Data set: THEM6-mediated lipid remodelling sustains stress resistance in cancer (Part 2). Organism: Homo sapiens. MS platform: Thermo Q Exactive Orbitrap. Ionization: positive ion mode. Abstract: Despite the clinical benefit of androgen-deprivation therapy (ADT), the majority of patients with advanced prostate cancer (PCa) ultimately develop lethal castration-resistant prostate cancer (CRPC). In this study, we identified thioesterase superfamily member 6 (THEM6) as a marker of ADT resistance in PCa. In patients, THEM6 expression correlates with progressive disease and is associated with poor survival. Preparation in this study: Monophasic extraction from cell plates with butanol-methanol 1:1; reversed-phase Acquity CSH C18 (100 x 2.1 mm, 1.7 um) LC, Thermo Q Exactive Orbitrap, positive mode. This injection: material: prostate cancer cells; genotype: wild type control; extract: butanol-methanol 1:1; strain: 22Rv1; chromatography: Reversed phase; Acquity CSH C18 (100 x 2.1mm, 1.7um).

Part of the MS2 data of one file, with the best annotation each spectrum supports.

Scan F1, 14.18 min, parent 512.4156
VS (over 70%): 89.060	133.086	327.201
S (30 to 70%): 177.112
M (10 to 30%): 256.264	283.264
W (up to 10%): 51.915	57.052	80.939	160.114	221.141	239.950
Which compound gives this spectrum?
C26H58NO8+; most likely C26H54O8 as [M+NH4]+. No structure assigned. Likely class: Organooxygen compounds.
Candidates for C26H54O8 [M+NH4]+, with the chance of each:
- Dodecylheptaglycol, CCCCCCCCCCCCOCCOCCOCCOCCOCCOCCOCCO (30%)
- CCCCCCCCCCC(C)OCCOCCOCCOCCOCCOCCOCCO (in silico) (5%)
- not listed (65%)
Peaks:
- 327.201: C14H31O8+ (loss of C12H27N)
- 256.264: C16H34NO+
- 177.112: C8H17O4+
- 133.086: C6H13O3+
- 89.060: C4H9O2+

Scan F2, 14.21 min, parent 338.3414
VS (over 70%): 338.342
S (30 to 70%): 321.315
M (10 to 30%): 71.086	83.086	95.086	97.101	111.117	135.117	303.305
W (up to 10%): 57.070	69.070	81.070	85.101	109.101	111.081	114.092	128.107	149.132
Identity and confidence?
C22H44NO+; most likely C22H43NO as [M+H]+. No structure assigned. Likely class: Fatty Acyls.
Peaks:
- 338.342: precursor
- 321.315: C22H41O+ (loss of NH3)
- 303.305: C22H39+ (loss of H2O + NH3)
- 149.132: C11H17+ (loss of C11H27NO)
- 135.117: C10H15+
- 128.107: C7H14NO+
- 114.092: C6H12NO+
- 111.117: C8H15+
- 111.081: C7H11O+
- 109.101: C8H13+
- 97.101: C7H13+
- 95.086: C7H11+
- 85.101: C6H13+
- 83.086: C6H11+
- 81.070: C6H9+
- 71.086: C5H11+
- 69.070: C5H9+
- 57.070: C4H9+

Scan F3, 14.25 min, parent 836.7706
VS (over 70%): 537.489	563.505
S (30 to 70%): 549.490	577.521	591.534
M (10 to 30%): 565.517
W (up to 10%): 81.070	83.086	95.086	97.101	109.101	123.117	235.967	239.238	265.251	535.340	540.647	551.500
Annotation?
Level 3: TG 49:1 | C52H98O6 | [M+NH4]+. Only the total of carbons and double bonds is known.
Peaks:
- 591.534: C38H71O4+
- 577.521: C37H69O4+
- 565.517: C36H69O4+
- 563.505: C36H67O4+
- 549.490: C35H65O4+
- 537.489: C34H65O4+
- 239.238: C16H31O+
- 123.117: C9H15+
- 109.101: C8H13+
- 97.101: C7H13+
- 95.086: C7H11+
- 83.086: C6H11+
- 81.070: C6H9+

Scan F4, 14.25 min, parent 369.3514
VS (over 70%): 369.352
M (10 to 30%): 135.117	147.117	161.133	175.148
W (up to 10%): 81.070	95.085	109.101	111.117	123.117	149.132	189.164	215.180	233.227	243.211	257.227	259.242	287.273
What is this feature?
Composition C27H45+; not identified further. Likely class: Steroids and steroid derivatives.
Peaks:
- 369.352: precursor
- 287.273: C21H35+ (loss of C6H10)
- 259.242: C19H31+ (loss of C8H14)
- 257.227: C19H29+ (loss of C8H16)
- 243.211: C18H27+ (loss of C9H18)
- 233.227: C17H29+ (loss of C10H16)
- 215.180: C16H23+ (loss of C11H22)
- 189.164: C14H21+ (loss of C13H24)
- 175.148: C13H19+ (loss of C14H26)
- 161.133: C12H17+
- 149.132: C11H17+
- 147.117: C11H15+
- 135.117: C10H15+
- 123.117: C9H15+
- 111.117: C8H15+
- 109.101: C8H13+
- 95.085: C7H11+
- 81.070: C6H9+

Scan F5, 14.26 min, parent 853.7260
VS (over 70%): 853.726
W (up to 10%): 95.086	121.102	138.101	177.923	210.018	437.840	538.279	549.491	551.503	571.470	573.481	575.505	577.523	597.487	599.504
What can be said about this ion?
C53H98NaO6+; most likely C53H98O6 as [M+Na]+. No structure assigned. Likely class: Glycerolipids.
Peaks:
- 853.726: precursor
- 597.487: C37H66NaO4+
- 575.505: C37H67O4+
- 549.491: C35H65O4+
- 121.102: C9H13+
- 95.086: C7H11+

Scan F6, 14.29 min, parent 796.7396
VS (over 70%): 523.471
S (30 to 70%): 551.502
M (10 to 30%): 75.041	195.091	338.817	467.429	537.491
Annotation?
[M+NH4]+ of TG 46:0, C49H94O6 (rule-based lipid annotation).
Peaks:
- 551.502: C35H67O4+
- 523.471: C33H63O4+

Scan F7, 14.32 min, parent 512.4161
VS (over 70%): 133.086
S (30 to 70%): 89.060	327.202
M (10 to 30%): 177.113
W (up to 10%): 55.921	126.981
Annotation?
C26H58NO8+; most likely C26H54O8 as [M+NH4]+. No structure assigned. Likely class: Organooxygen compounds.
Candidates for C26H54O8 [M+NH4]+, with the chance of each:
- Dodecylheptaglycol, CCCCCCCCCCCCOCCOCCOCCOCCOCCOCCOCCO (30%)
- CCCCCCCCCCC(C)OCCOCCOCCOCCOCCOCCOCCO (in silico) (5%)
- not listed (65%)
Peaks:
- 327.202: C14H31O8+ (loss of C12H27N)
- 177.113: C8H17O4+
- 133.086: C6H13O3+
- 89.060: C4H9O2+

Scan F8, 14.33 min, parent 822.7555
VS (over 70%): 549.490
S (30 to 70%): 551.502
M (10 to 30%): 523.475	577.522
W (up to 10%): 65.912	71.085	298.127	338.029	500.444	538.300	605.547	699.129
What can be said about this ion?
triacylglycerol; TG 48:1; C51H96O6; [M+NH4]+.
Peaks:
- 577.522: C37H69O4+
- 551.502: C35H67O4+
- 549.490: C35H65O4+
- 523.475: C33H63O4+
- 71.085: C5H11+

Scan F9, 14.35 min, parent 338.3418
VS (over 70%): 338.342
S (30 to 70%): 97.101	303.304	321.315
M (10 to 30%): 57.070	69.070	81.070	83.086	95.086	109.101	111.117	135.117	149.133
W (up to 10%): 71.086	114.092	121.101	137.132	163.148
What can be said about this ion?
C22H43NO, seen as [M+H]+: FA 22:1 amide. Belongs to fatty acid amide.
Peaks:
- 338.342: precursor
- 321.315: C22H41O+ (loss of NH3)
- 303.304: C22H39+ (loss of H2O + NH3)
- 163.148: C12H19+ (loss of C10H25NO)
- 149.133: C11H17+ (loss of C11H27NO)
- 137.132: C10H17+
- 135.117: C10H15+
- 121.101: C9H13+
- 114.092: C6H12NO+
- 111.117: C8H15+
- 109.101: C8H13+
- 97.101: C7H13+
- 95.086: C7H11+
- 83.086: C6H11+
- 81.070: C6H9+
- 71.086: C5H11+
- 69.070: C5H9+
- 57.070: C4H9+

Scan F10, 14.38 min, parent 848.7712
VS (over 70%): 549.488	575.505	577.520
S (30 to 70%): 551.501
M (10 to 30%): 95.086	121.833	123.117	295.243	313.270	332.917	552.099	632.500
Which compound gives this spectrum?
triacylglycerol; TG 50:2; C53H98O6; [M+NH4]+.
Peaks:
- 577.520: C37H69O4+
- 575.505: C37H67O4+
- 549.488: C35H65O4+
- 295.243: C22H31+
- 123.117: C9H15+
- 95.086: C7H11+

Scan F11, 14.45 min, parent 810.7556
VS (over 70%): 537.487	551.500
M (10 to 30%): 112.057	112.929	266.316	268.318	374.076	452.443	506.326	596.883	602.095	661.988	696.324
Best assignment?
Level 3: TG 47:0 | C50H96O6 | [M+NH4]+.
Peaks:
- 537.487: C34H65O4+

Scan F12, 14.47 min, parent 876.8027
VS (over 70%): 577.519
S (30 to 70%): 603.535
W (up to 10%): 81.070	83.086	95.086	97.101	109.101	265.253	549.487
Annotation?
Lipid: TG 52:2 (C55H102O6, [M+NH4]+).
Peaks:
- 603.535: C39H71O4+
- 577.519: C37H69O4+
- 549.487: C35H65O4+
- 265.253: C18H33O+
- 109.101: C8H13+
- 97.101: C7H13+
- 95.086: C7H11+
- 83.086: C6H11+
- 81.070: C6H9+

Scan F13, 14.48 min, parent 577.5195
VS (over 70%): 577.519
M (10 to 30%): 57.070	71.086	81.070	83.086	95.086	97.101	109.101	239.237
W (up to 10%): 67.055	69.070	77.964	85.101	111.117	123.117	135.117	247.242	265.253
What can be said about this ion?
Composition C37H69O4+; not identified further. Likely class: Glycerolipids.
Peaks:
- 577.519: precursor
- 265.253: C18H33O+
- 247.242: C18H31+
- 239.237: C16H31O+
- 135.117: C10H15+
- 123.117: C9H15+
- 111.117: C8H15+
- 109.101: C8H13+
- 97.101: C7H13+
- 95.086: C7H11+
- 85.101: C6H13+
- 83.086: C6H11+
- 81.070: C6H9+
- 71.086: C5H11+
- 69.070: C5H9+
- 67.055: C5H7+
- 57.070: C4H9+

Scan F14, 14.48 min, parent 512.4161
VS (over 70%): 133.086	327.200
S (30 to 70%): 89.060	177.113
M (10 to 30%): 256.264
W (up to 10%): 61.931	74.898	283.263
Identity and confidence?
C26H58NO8+; most likely C26H54O8 as [M+NH4]+. No structure assigned. Likely class: Organooxygen compounds.
Candidates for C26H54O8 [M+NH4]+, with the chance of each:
- Dodecylheptaglycol, CCCCCCCCCCCCOCCOCCOCCOCCOCCOCCOCCO (30%)
- CCCCCCCCCCC(C)OCCOCCOCCOCCOCCOCCOCCO (in silico) (5%)
- not listed (65%)
Peaks:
- 327.200: C14H31O8+ (loss of C12H27N)
- 256.264: C16H34NO+
- 177.113: C8H17O4+
- 133.086: C6H13O3+
- 89.060: C4H9O2+

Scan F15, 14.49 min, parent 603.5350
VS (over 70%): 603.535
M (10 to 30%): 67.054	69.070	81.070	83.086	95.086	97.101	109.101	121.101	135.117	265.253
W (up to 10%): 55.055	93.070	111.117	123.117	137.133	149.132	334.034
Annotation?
Composition C39H71O4+; not identified further. Likely class: Glycerolipids.
Peaks:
- 603.535: precursor
- 265.253: C18H33O+
- 149.132: C11H17+
- 137.133: C10H17+
- 135.117: C10H15+
- 123.117: C9H15+
- 121.101: C9H13+
- 111.117: C8H15+
- 109.101: C8H13+
- 97.101: C7H13+
- 95.086: C7H11+
- 93.070: C7H9+
- 83.086: C6H11+
- 81.070: C6H9+
- 69.070: C5H9+
- 67.054: C5H7+
- 55.055: C4H7+

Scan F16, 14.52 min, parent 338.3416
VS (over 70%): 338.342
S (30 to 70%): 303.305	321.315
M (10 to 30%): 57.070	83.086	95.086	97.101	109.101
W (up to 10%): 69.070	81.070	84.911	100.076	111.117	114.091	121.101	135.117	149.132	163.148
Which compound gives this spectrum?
C22H44NO+; most likely C22H43NO as [M+H]+. No structure assigned. Likely class: Fatty Acyls.
Peaks:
- 338.342: precursor
- 321.315: C22H41O+ (loss of NH3)
- 303.305: C22H39+ (loss of H2O + NH3)
- 163.148: C12H19+ (loss of C10H25NO)
- 149.132: C11H17+ (loss of C11H27NO)
- 135.117: C10H15+
- 121.101: C9H13+
- 114.091: C6H12NO+
- 111.117: C8H15+
- 109.101: C8H13+
- 100.076: C5H10NO+
- 97.101: C7H13+
- 95.086: C7H11+
- 83.086: C6H11+
- 81.070: C6H9+
- 69.070: C5H9+
- 57.070: C4H9+

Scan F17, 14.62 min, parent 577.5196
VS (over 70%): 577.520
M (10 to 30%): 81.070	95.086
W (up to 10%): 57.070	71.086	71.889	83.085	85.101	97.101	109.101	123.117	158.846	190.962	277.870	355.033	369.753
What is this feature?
Composition C37H69O4+; not identified further. Likely class: Glycerolipids.
Peaks:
- 577.520: precursor
- 123.117: C9H15+
- 109.101: C8H13+
- 97.101: C7H13+
- 95.086: C7H11+
- 85.101: C6H13+
- 83.085: C6H11+
- 81.070: C6H9+
- 71.086: C5H11+
- 57.070: C4H9+

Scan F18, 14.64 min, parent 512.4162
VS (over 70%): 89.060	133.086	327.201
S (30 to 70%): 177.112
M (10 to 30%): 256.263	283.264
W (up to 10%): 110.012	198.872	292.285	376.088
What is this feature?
C26H58NO8+; most likely C26H54O8 as [M+NH4]+. No structure assigned. Likely class: Organooxygen compounds.
Candidates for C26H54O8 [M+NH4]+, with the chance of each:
- Dodecylheptaglycol, CCCCCCCCCCCCOCCOCCOCCOCCOCCOCCOCCO (30%)
- CCCCCCCCCCC(C)OCCOCCOCCOCCOCCOCCOCCO (in silico) (5%)
- not listed (65%)
Peaks:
- 327.201: C14H31O8+ (loss of C12H27N)
- 256.263: C16H34NO+
- 177.112: C8H17O4+
- 133.086: C6H13O3+
- 89.060: C4H9O2+

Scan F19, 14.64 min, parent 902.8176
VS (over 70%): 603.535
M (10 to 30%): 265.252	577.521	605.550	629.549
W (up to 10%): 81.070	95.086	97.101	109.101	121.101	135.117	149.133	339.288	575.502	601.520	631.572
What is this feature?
Lipid: TG 54:3 (C57H104O6, [M+NH4]+).
Peaks:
- 629.549: C41H73O4+
- 605.550: C39H73O4+
- 603.535: C39H71O4+
- 601.520: C39H69O4+
- 577.521: C37H69O4+
- 575.502: C37H67O4+
- 265.252: C18H33O+
- 149.133: C11H17+
- 135.117: C10H15+
- 121.101: C9H13+
- 109.101: C8H13+
- 97.101: C7H13+
- 95.086: C7H11+
- 81.070: C6H9+

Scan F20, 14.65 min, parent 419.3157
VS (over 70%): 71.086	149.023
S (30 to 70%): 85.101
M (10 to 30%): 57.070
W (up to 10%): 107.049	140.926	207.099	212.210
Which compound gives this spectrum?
Precursor ion composition C26H43O4+; no structure assigned.
Peaks:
- 149.023: C8H5O3+
- 107.049: C7H7O+
- 85.101: C6H13+
- 71.086: C5H11+
- 57.070: C4H9+

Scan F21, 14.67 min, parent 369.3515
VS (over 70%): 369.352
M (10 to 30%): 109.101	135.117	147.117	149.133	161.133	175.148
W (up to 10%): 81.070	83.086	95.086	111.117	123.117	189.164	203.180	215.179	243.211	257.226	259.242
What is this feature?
Composition C27H45+; not identified further. Likely class: Steroids and steroid derivatives.
Peaks:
- 369.352: precursor
- 259.242: C19H31+ (loss of C8H14)
- 257.226: C19H29+ (loss of C8H16)
- 243.211: C18H27+ (loss of C9H18)
- 215.179: C16H23+ (loss of C11H22)
- 203.180: C15H23+ (loss of C12H22)
- 189.164: C14H21+ (loss of C13H24)
- 175.148: C13H19+ (loss of C14H26)
- 161.133: C12H17+
- 149.133: C11H17+
- 147.117: C11H15+
- 135.117: C10H15+
- 123.117: C9H15+
- 111.117: C8H15+
- 109.101: C8H13+
- 95.086: C7H11+
- 83.086: C6H11+
- 81.070: C6H9+

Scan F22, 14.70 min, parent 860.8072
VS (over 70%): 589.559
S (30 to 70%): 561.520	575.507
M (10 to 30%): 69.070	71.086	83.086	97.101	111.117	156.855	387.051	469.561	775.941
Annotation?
C55H106NO5+; most likely C55H102O5 as [M+NH4]+. No structure assigned. Likely class: Glycerolipids.
Peaks:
- 589.559: C39H73O3+
- 111.117: C8H15+
- 97.101: C7H13+
- 83.086: C6H11+
- 71.086: C5H11+
- 69.070: C5H9+

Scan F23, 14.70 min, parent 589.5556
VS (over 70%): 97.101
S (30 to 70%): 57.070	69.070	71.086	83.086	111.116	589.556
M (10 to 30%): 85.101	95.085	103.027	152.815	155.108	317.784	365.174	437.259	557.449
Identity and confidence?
Tentative composition C39H73O3+.
Peaks:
- 589.556: precursor
- 111.116: C8H15+
- 97.101: C7H13+
- 95.085: C7H11+
- 85.101: C6H13+
- 83.086: C6H11+
- 71.086: C5H11+
- 69.070: C5H9+
- 57.070: C4H9+

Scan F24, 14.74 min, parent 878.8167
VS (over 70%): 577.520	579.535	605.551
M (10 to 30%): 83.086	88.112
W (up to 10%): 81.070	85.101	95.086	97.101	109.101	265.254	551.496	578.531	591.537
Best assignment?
Composition C55H108NO6+; not identified further. Likely class: Glycerolipids.
Peaks:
- 605.551: C39H73O4+
- 591.537: C38H71O4+
- 579.535: C37H71O4+
- 577.520: C37H69O4+
- 109.101: C8H13+
- 97.101: C7H13+
- 95.086: C7H11+
- 85.101: C6H13+
- 83.086: C6H11+
- 81.070: C6H9+

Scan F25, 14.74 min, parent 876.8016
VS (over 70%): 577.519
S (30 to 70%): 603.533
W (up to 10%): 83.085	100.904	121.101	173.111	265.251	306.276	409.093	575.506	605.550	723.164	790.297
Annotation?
[M+NH4]+ of TG 52:2, C55H102O6 (rule-based lipid annotation).
Peaks:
- 605.550: C39H73O4+
- 603.533: C39H71O4+
- 577.519: C37H69O4+
- 575.506: C37H67O4+
- 121.101: C9H13+
- 83.085: C6H11+

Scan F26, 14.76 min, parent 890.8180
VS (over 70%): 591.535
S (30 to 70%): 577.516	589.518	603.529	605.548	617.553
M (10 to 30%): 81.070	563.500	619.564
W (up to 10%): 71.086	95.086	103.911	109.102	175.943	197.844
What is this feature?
Lipid: TG 53:2 (C56H104O6, [M+NH4]+).
Peaks:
- 619.564: C40H75O4+
- 617.553: C40H73O4+
- 591.535: C38H71O4+
- 589.518: C38H69O4+
- 109.102: C8H13+
- 95.086: C7H11+
- 81.070: C6H9+
- 71.086: C5H11+

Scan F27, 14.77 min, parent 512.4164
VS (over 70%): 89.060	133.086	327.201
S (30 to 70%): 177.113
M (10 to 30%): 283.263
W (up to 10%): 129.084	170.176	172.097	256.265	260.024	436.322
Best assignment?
C26H58NO8+; most likely C26H54O8 as [M+NH4]+. No structure assigned. Likely class: Organooxygen compounds.
Candidates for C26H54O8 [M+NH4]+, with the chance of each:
- Dodecylheptaglycol, CCCCCCCCCCCCOCCOCCOCCOCCOCCOCCOCCO (30%)
- CCCCCCCCCCC(C)OCCOCCOCCOCCOCCOCCOCCO (in silico) (5%)
- not listed (65%)
Peaks:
- 327.201: C14H31O8+ (loss of C12H27N)
- 256.265: C16H34NO+
- 177.113: C8H17O4+
- 172.097: C8H14NO3+
- 133.086: C6H13O3+
- 89.060: C4H9O2+

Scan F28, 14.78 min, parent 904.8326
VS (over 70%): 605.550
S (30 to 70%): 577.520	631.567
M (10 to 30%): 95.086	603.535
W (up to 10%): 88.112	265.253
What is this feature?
Lipid: TG 54:2 (C57H106O6, [M+NH4]+).
Peaks:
- 631.567: C41H75O4+
- 605.550: C39H73O4+
- 603.535: C39H71O4+
- 577.520: C37H69O4+
- 265.253: C18H33O+
- 95.086: C7H11+
- 88.112: C5H14N+

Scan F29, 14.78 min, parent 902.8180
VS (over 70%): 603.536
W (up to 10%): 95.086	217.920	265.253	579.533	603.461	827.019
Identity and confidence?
Lipid: TG 54:3 (C57H104O6, [M+NH4]+).
Peaks:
- 603.536: C39H71O4+
- 579.533: C37H71O4+
- 265.253: C18H33O+
- 95.086: C7H11+
